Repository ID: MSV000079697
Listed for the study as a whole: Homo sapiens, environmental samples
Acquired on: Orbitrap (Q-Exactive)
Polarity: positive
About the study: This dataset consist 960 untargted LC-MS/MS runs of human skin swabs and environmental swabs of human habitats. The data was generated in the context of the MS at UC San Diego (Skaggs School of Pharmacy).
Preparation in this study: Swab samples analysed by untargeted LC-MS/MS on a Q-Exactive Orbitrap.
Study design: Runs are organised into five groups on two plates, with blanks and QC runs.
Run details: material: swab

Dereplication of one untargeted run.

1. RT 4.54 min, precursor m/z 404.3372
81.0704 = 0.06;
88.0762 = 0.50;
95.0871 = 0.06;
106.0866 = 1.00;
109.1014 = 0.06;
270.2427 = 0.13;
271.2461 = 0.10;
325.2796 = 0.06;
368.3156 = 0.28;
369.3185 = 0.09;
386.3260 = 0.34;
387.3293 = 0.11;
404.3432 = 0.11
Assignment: C22H46NO5+; most likely C22H45NO5 as [M+H]+. No structure assigned.
Peak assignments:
- m/z 81.0704 C6H9+
- m/z 88.0762 C4H10NO+
- m/z 106.0866 C4H12NO2+
- m/z 109.1014 C8H13+
- m/z 270.2427 C16H32NO2+
- m/z 368.3156 C22H42NO3+
- m/z 386.3260 C22H44NO4+
Possible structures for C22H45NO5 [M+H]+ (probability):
- CCCCCCCCC(O)C(O)CCCCCCCC(=O)N(CCO)CCO (in silico): 0.15
- none of these: 0.85

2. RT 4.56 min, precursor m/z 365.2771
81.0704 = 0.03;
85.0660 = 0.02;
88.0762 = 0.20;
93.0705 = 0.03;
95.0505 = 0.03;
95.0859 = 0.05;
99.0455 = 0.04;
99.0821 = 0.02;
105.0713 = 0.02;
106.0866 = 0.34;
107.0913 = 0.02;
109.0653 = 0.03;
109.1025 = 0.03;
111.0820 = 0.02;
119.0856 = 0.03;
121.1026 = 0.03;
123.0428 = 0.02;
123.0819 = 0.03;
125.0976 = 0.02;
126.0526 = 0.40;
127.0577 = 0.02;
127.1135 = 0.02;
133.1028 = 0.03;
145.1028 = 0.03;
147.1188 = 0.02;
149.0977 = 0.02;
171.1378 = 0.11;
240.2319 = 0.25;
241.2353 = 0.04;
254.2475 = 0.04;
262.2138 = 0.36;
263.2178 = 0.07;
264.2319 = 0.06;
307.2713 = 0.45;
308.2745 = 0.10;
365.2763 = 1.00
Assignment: Lauramidopropyl betaine, CCCCCCCCCCCC(=O)NCCC[N+](C)(C)CC(=O)[O-] or a close isomer (C19H38N2O3, [M+Na]+). This ion alone may not settle the call.
Peak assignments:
- m/z 81.0704 C6H9+
- m/z 88.0762 C4H10NO+
- m/z 93.0705 C7H9+
- m/z 95.0859 C7H11+
- m/z 106.0866 C4H12NO2+
- m/z 109.0653 C7H9O+
- m/z 119.0856 C9H11+
- m/z 126.0526 C4H9NNaO2+
- m/z 171.1378 C10H19O2+
- m/z 240.2319 C15H30NO+
- m/z 254.2475 C16H32NO+
- m/z 262.2138 C15H29NNaO+
- m/z 264.2319 C17H30NO+
- m/z 307.2713 C17H36N2NaO+
- m/z 365.2763 C19H38N2NaO3+ precursor

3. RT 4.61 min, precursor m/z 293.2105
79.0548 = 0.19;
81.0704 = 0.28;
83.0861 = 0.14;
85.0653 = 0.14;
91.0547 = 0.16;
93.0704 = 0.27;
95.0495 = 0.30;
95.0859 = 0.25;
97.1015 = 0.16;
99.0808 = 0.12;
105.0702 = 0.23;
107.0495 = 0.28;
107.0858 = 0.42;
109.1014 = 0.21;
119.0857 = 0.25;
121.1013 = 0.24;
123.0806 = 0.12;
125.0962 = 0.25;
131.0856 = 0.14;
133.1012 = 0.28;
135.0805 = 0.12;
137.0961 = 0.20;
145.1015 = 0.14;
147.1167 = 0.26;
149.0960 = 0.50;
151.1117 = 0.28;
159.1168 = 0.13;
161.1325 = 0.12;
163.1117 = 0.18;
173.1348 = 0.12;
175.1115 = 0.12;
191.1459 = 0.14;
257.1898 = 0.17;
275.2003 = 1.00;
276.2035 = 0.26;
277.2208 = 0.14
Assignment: Ion formula C18H29O3+; adduct and structure open.
Peak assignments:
- m/z 79.0548 C6H7+
- m/z 81.0704 C6H9+
- m/z 83.0861 C6H11+
- m/z 85.0653 C5H9O+
- m/z 91.0547 C7H7+
- m/z 93.0704 C7H9+
- m/z 95.0495 C6H7O+
- m/z 95.0859 C7H11+
- m/z 97.1015 C7H13+
- m/z 99.0808 C6H11O+
- m/z 105.0702 C8H9+
- m/z 107.0495 C7H7O+
- m/z 107.0858 C8H11+
- m/z 109.1014 C8H13+
- m/z 119.0857 C9H11+
- m/z 121.1013 C9H13+
- m/z 123.0806 C8H11O+
- m/z 125.0962 C8H13O+
- m/z 131.0856 C10H11+
- m/z 133.1012 C10H13+
- m/z 135.0805 C9H11O+
- m/z 137.0961 C9H13O+
- m/z 145.1015 C11H13+
- m/z 147.1167 C11H15+
- m/z 149.0960 C10H13O+
- m/z 151.1117 C10H15O+
- m/z 159.1168 C12H15+
- m/z 161.1325 C12H17+
- m/z 163.1117 C11H15O+
- m/z 175.1115 C12H15O+
- m/z 257.1898 C18H25O+
- m/z 275.2003 C18H27O2+
